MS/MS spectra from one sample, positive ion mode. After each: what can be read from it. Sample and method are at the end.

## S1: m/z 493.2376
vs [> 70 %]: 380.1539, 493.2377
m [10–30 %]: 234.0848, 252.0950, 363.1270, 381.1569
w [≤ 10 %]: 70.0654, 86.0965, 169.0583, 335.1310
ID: Peaks explained: 380.1539 C14H23N5NaO6+, 363.1270 C14H20N4NaO6+, 234.0848 C9H13N3NaO3+, 169.0583 C5H10N2NaO3+, 86.0965 C5H12N+, 70.0654 C4H8N+. C20H34N6NaO7+; most likely C20H34N6O7 as [M+Na]+. No structure assigned. Observed at 1.7 min.
Possible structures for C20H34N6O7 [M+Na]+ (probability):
- CCC(C)C(NC(=O)C(CCC(N)=O)NC(=O)C1CCCN1C(=O)C(N)CC(N)=O)C(=O)O (in silico) (10%)
- not listed (90%)

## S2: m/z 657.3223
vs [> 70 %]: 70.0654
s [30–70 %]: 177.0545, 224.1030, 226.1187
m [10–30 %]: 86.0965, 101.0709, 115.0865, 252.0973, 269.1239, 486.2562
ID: Fragment formulas: 226.1187 C10H16N3O3+, 177.0545 C10H9O3+, 70.0654 C4H8N+. C27H45N8O11+; most likely C27H44N8O11 as [M+H]+. No structure assigned. Class: Polypeptides. Observed at 1.7 min.

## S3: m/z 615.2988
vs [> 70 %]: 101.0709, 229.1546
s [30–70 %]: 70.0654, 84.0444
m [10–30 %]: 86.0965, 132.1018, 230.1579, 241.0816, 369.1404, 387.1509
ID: Main product ions: 229.1546 C11H21N2O3+, 101.0709 C4H9N2O+, 70.0654 C4H8N+. C26H43N6O11+; most likely C26H42N6O11 as [M+H]+. No structure assigned. Observed at 1.7 min.

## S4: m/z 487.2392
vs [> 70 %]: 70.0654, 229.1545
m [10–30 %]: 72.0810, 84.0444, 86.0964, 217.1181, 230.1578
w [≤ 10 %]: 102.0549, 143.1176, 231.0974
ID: Fragments: 229.1545 C11H21N2O3+, 70.0654 C4H8N+. The ion is C21H35N4O9+. Observed at 1.7 min.

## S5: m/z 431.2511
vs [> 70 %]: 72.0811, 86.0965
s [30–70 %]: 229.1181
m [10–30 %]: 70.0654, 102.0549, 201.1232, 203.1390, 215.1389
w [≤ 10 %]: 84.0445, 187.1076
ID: Main product ions: 229.1181 C10H17N2O4+, 203.1390 C9H19N2O3+, 86.0965 C5H12N+, 72.0811 C4H10N+. C19H35N4O7+; most likely C19H34N4O7 as [M+H]+. No structure assigned. Observed at 1.7 min.

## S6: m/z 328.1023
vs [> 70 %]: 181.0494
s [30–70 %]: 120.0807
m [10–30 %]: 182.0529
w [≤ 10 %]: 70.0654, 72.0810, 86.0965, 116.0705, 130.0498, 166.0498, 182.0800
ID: C14H18NO8+; most likely C14H17NO8 as [M+H]+. No structure assigned. Observed at 1.8 min.
Possible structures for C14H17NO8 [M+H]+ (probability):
- COc1cc(C(=O)NC(CCC(=O)O)C(=O)O)cc(OC)c1O (in silico) (21%)
- not listed (79%)

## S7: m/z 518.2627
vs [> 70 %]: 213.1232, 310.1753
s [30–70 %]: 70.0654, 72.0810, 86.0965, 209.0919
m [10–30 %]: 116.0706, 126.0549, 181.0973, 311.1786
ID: Main product ions: 310.1753 C15H24N3O4+, 213.1232 C10H17N2O3+, 70.0654 C4H8N+. C25H36N5O7+; most likely C25H35N5O7 as [M+H]+. No structure assigned. Observed at 1.8 min.

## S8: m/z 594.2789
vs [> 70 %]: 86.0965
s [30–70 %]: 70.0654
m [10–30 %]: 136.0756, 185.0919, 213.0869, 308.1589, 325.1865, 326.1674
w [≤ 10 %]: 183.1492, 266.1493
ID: Assigned ions: 213.0869 C9H13N2O4+, 136.0756 C8H10NO+, 86.0965 C5H12N+, 70.0654 C4H8N+. C27H40N5O10+; most likely C27H39N5O10 as [M+H]+. No structure assigned. Observed at 1.8 min.
Possible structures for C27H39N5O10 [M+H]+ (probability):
- CCC(C)C(NC(=O)C1CCCN1C(=O)C(N)CC(=O)O)C(=O)NC(Cc1ccc(O)cc1)C(=O)NC(CO)C(=O)O (in silico) (19%)
- not listed (81%)

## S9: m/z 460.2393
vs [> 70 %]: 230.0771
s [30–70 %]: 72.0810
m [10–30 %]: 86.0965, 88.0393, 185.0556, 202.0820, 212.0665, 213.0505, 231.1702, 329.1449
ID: Peaks explained: 230.0771 C8H12N3O5+, 185.0556 C7H9N2O4+, 88.0393 C3H6NO2+, 72.0810 C4H10N+. C19H34N5O8+; most likely C19H33N5O8 as [M+H]+. No structure assigned. Observed at 1.8 min.

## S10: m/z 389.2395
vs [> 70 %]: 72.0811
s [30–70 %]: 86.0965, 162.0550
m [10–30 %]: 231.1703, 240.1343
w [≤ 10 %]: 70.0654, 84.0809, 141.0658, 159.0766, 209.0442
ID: C17H33N4O6+; most likely C17H32N4O6 as [M+H]+. No structure assigned. Observed at 1.8 min.

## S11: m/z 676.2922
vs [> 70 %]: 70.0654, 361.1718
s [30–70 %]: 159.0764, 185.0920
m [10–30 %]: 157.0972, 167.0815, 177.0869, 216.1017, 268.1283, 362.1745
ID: Fragments: 216.1017 C13H14NO2+, 185.0920 C8H13N2O3+, 177.0869 C6H13N2O4+, 159.0764 C6H11N2O3+, 157.0972 C7H13N2O2+, 70.0654 C4H8N+. C30H42N7O11+; most likely C30H41N7O11 as [M+H]+. No structure assigned. Observed at 1.8 min.

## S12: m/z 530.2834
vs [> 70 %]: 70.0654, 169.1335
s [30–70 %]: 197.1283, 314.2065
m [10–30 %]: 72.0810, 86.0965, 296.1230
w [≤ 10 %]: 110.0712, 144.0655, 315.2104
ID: C23H40N5O9+; most likely C23H39N5O9 as [M+H]+. No structure assigned. Class: Polypeptides. Observed at 1.8 min.

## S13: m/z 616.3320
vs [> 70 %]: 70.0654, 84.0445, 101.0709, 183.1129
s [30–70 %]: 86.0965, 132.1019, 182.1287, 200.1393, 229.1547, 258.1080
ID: Main product ions: 183.1129 C9H15N2O2+, 101.0709 C4H9N2O+. C26H46N7O10+; most likely C26H45N7O10 as [M+H]+. No structure assigned. Observed at 1.8 min.

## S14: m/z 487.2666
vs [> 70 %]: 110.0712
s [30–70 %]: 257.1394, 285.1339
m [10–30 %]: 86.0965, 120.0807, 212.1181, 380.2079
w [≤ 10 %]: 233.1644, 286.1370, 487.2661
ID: Assigned ions: 285.1339 C15H17N4O2+, 110.0712 C5H8N3+, 86.0965 C5H12N+. C24H35N6O5+; most likely C24H34N6O5 as [M+H]+. No structure assigned. Observed at 1.8 min.
Possible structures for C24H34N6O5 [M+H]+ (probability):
- CC(C)CC(NC(=O)C(Cc1ccccc1)NC(=O)C(N)Cc1cnc[nH]1)C(=O)NC(C)C(=O)O (in silico) (11%)
- CCC(C)C(NC(=O)C(Cc1ccccc1)NC(=O)C(N)Cc1cnc[nH]1)C(=O)NC(C)C(=O)O (in silico) (6%)
- not listed (83%)

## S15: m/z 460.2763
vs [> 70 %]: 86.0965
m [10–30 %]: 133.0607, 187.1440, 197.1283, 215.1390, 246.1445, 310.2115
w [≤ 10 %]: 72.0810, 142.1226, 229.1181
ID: Fragments: 246.1445 C10H20N3O4+, 133.0607 C4H9N2O3+, 86.0965 C5H12N+. C20H38N5O7+; most likely C20H37N5O7 as [M+H]+. No structure assigned. Observed at 1.9 min.

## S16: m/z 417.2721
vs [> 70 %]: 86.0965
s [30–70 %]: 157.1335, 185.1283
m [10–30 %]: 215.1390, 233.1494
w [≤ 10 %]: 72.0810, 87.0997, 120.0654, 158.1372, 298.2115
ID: Fragments: 233.1494 C10H21N2O4+, 215.1390 C10H19N2O3+, 185.1283 C9H17N2O2+, 157.1335 C8H17N2O+, 86.0965 C5H12N+, 72.0810 C4H10N+. C19H37N4O6+; most likely C19H36N4O6 as [M+H]+. No structure assigned. Observed at 1.9 min.

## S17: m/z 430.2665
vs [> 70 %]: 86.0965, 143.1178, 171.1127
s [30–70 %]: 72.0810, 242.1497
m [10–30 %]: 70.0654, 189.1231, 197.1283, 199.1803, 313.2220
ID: C19H36N5O6+; most likely C19H35N5O6 as [M+H]+. No structure assigned. Class: Carboxylic acids and derivatives. Observed at 1.9 min.

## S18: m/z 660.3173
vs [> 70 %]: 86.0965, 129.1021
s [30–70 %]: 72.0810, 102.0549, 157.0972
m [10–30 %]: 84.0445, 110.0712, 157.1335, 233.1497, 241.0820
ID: Fragments: 157.0972 C7H13N2O2+, 129.1021 C6H13N2O+, 102.0549 C4H8NO2+, 86.0965 C5H12N+, 84.0445 C4H6NO+, 72.0810 C4H10N+. C27H46N7O12+; most likely C27H45N7O12 as [M+H]+. No structure assigned. Observed at 1.9 min.

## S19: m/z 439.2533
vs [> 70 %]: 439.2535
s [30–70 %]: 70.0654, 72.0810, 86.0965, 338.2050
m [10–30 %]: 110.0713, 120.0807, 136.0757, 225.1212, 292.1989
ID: C19H36N4NaO6+; most likely C19H36N4O6 as [M+Na]+. No structure assigned. Class: Polypeptides. Another ion of the same compound would help confirm this. Observed at 1.9 min.

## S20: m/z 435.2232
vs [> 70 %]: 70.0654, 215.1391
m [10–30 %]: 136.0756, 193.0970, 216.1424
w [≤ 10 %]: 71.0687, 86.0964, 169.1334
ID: Assigned ions: 215.1391 C10H19N2O3+, 136.0756 C8H10NO+, 70.0654 C4H8N+. C21H31N4O6+; most likely C21H30N4O6 as [M+H]+. No structure assigned. Class: Polypeptides. Observed at 1.9 min.
Possible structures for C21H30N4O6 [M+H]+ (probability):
- CC(C)C(NC(=O)C1CCCN1C(=O)C(Cc1ccc(O)cc1)NC(=O)CN)C(=O)O (in silico) (21%)
- not listed (79%)

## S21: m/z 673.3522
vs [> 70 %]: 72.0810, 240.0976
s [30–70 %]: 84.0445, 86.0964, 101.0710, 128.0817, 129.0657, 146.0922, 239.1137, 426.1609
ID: Peaks explained: 240.0976 C10H14N3O4+, 72.0810 C4H10N+. C28H49N8O11+; most likely C28H48N8O11 as [M+H]+. No structure assigned. Class: Polypeptides. Observed at 1.9 min.

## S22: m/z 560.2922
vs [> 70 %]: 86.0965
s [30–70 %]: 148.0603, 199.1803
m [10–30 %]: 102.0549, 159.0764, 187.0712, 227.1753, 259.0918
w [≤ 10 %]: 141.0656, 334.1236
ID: Assigned ions: 199.1803 C11H23N2O+, 86.0965 C5H12N+. C24H42N5O10+; most likely C24H41N5O10 as [M+H]+. No structure assigned. Observed at 1.9 min.

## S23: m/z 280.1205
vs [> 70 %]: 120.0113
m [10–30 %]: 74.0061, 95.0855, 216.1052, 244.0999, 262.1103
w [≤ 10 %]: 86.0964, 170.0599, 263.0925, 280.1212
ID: Main product ions: 244.0999 C11H18NO3S+, 120.0113 C3H6NO2S+, 95.0855 C7H11+. C11H22NO5S+; most likely C11H21NO5S as [M+H]+. No structure assigned. Class: Carboxylic acids and derivatives. Observed at 1.9 min.
Possible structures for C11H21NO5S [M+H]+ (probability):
- CCCCCC(O)C(SCC(N)C(=O)O)C(=O)O (in silico) (15%)
- not listed (85%)

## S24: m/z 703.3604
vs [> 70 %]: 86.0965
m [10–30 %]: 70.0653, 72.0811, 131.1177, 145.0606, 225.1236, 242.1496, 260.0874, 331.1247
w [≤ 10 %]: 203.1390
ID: Assigned ions: 260.0874 C9H14N3O6+, 86.0965 C5H12N+. C29H51N8O12+; most likely C29H50N8O12 as [M+H]+. No structure assigned. Observed at 1.9 min.

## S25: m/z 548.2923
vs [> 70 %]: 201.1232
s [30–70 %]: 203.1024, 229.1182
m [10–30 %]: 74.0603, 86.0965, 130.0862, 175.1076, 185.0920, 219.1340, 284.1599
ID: Peaks explained: 203.1024 C8H15N2O4+, 201.1232 C9H17N2O3+. C23H42N5O10+; most likely C23H41N5O10 as [M+H]+. No structure assigned. Observed at 1.9 min.

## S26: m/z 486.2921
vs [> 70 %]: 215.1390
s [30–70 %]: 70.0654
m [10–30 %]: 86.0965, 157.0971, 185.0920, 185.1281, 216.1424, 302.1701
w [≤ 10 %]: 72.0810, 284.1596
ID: Fragments: 302.1701 C13H24N3O5+, 215.1390 C10H19N2O3+, 86.0965 C5H12N+, 70.0654 C4H8N+. C22H40N5O7+; most likely C22H39N5O7 as [M+H]+. No structure assigned. Observed at 2.0 min.
Possible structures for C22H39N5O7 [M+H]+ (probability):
- CC(C)CC(NC(=O)C(C)N)C(=O)NC(CO)C(=O)N1CCCC1C(=O)NC(C(=O)O)C(C)C (in silico) (6%)
- CC(C)CC(N)C(=O)NC(C)C(=O)NC(CO)C(=O)N1CCCC1C(=O)NC(C(=O)O)C(C)C (in silico) (6%)
- not listed (88%)

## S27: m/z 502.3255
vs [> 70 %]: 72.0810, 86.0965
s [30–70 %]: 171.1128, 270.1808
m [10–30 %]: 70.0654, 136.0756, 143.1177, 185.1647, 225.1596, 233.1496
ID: Assigned ions: 171.1128 C8H15N2O2+, 86.0965 C5H12N+, 72.0810 C4H10N+. C23H44N5O7+; most likely C23H43N5O7 as [M+H]+. No structure assigned. Observed at 2.0 min.

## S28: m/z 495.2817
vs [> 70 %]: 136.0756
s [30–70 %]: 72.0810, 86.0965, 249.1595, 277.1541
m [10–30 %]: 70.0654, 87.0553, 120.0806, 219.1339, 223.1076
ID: Main product ions: 136.0756 C8H10NO+, 72.0810 C4H10N+. C24H39N4O7+; most likely C24H38N4O7 as [M+H]+. No structure assigned. Observed at 2.0 min.

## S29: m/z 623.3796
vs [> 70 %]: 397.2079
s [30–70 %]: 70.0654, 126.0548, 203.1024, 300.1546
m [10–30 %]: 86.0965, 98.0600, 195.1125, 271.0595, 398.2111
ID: Fragment formulas: 397.2079 C18H29N4O6+, 300.1546 C13H22N3O5+, 271.0595 C15H11O5+, 203.1024 C8H15N2O4+, 126.0548 C6H8NO2+, 70.0654 C4H8N+. C30H51N6O8+; most likely C30H50N6O8 as [M+H]+. No structure assigned. Observed at 2.0 min.

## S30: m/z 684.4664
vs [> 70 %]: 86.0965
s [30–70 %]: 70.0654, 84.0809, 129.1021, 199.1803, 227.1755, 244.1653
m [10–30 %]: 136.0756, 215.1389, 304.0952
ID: Peaks explained: 244.1653 C11H22N3O3+, 227.1755 C12H23N2O2+, 199.1803 C11H23N2O+, 86.0965 C5H12N+, 84.0809 C5H10N+, 70.0654 C4H8N+. C33H62N7O8+; most likely C33H61N7O8 as [M+H]+. No structure assigned. Observed at 2.0 min.

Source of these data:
Species: Mus musculus
Instrument: Q Exactive
Preparation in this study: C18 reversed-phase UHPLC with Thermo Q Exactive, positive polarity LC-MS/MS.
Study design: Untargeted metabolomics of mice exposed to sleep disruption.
Method: C18 reversed-phase UHPLC, positive mode, Q Exactive
Treatment: sleep disruption (group not specified)
Strain: C57BL/6N
Data set: ONR MouseStudy
Accession: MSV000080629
